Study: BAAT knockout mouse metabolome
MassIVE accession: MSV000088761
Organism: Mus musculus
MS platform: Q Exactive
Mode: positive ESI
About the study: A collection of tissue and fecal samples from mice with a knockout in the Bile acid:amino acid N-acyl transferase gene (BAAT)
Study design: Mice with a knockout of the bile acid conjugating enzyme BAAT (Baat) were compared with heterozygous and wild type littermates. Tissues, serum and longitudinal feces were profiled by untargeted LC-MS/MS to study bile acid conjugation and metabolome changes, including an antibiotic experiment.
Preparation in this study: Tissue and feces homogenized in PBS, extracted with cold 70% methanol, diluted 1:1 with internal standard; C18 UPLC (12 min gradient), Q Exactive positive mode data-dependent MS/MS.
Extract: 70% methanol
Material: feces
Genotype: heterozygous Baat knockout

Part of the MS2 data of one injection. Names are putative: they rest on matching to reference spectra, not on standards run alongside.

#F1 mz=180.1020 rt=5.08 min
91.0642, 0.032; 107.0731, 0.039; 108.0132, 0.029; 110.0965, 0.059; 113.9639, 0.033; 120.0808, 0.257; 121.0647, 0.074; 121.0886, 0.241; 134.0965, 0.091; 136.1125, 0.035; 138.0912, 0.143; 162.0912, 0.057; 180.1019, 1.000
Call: Main product ions: 138.0912 C8H12NO+, 134.0965 C9H12N+, 121.0647 C8H9O+, 120.0808 C8H10N+. Ion formula C10H14NO2+; adduct and structure open. May be an in-source fragment. Confidence 0.99.

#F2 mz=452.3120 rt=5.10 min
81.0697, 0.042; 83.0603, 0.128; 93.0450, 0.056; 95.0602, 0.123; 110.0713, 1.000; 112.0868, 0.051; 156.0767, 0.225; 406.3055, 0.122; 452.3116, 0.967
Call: Ion C24H42N3O5+, likely [M+H]+ of C24H41N3O5; structure open. Confidence 0.93.
Ranked candidates for C24H41N3O5 [M+H]+: O=C(O)CCCCCCCCCCCCCCCCC(=O)NC(Cc1cnc[nH]1)C(=O)O (in silico), p=9%; O=C(CCCCCCCC1OC1CCCCCCCCO)NC(Cc1cnc[nH]1)C(=O)O (in silico), p=5%; not listed, p=86%

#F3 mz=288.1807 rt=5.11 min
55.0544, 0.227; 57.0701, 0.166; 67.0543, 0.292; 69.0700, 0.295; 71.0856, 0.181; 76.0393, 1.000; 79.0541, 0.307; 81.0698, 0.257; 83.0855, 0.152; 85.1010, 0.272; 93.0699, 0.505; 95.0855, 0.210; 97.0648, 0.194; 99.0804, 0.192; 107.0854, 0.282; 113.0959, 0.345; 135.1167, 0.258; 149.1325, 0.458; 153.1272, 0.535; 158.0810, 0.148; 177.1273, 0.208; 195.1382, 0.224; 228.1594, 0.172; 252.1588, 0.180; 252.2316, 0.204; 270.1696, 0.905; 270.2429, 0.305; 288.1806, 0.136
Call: Ion formula C14H26NO5+; adduct and structure open. Likely class: Carboxylic acids and derivatives. Confidence 1.00.

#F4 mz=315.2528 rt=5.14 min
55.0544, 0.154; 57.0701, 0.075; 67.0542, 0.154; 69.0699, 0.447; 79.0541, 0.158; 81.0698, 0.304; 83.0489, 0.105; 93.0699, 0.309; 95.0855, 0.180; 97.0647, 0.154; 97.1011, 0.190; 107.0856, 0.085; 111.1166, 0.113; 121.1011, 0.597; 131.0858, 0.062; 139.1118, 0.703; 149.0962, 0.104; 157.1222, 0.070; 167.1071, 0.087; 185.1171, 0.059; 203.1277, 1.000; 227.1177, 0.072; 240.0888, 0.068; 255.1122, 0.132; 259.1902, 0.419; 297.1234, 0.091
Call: Dibutyl sebacate, C18H34O4, [M+H]+, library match (level 2). SMILES CCCCOC(=O)CCCCCCCCC(=O)OCCCC

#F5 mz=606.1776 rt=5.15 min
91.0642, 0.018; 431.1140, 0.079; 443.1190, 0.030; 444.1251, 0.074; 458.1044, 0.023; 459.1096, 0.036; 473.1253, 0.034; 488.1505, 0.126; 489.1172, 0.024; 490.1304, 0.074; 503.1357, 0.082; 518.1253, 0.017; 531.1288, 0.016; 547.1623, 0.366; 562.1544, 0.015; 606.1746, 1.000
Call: Unknown.

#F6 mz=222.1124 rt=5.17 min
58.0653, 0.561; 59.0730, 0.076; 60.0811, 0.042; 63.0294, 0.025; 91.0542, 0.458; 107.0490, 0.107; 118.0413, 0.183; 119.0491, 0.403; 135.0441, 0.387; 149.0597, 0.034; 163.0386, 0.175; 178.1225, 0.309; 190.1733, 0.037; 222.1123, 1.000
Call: Ion formula C12H16NO3+; adduct and structure open. Confidence 1.00.

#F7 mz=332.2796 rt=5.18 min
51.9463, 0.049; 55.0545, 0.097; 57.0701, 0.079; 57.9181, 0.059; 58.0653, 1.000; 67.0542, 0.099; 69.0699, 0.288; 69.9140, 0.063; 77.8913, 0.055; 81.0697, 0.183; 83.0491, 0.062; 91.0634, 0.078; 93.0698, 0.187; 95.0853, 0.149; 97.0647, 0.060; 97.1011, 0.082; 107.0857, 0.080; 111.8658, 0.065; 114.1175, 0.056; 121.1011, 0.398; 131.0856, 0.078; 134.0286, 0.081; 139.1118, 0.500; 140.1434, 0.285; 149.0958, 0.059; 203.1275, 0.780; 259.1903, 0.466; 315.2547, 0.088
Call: Ion formula C18H38NO4+; adduct and structure open. Likely class: Fatty Acyls. Confidence 1.00.

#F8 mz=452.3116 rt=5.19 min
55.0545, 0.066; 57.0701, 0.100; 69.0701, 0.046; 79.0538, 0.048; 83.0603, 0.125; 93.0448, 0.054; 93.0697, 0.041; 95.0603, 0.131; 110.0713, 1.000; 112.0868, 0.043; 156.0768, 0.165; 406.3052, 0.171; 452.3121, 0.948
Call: Ion C24H42N3O5+, likely [M+H]+ of C24H41N3O5; structure open. Likely class: Carboxylic acids and derivatives. Confidence 0.92.
Ranked candidates for C24H41N3O5 [M+H]+: O=C(O)CCCCCCCCCCCCCCCCC(=O)NC(Cc1cnc[nH]1)C(=O)O (in silico), p=9%; O=C(CCCCCCCC1OC1CCCCCCCCO)NC(Cc1cnc[nH]1)C(=O)O (in silico), p=5%; not listed, p=86%
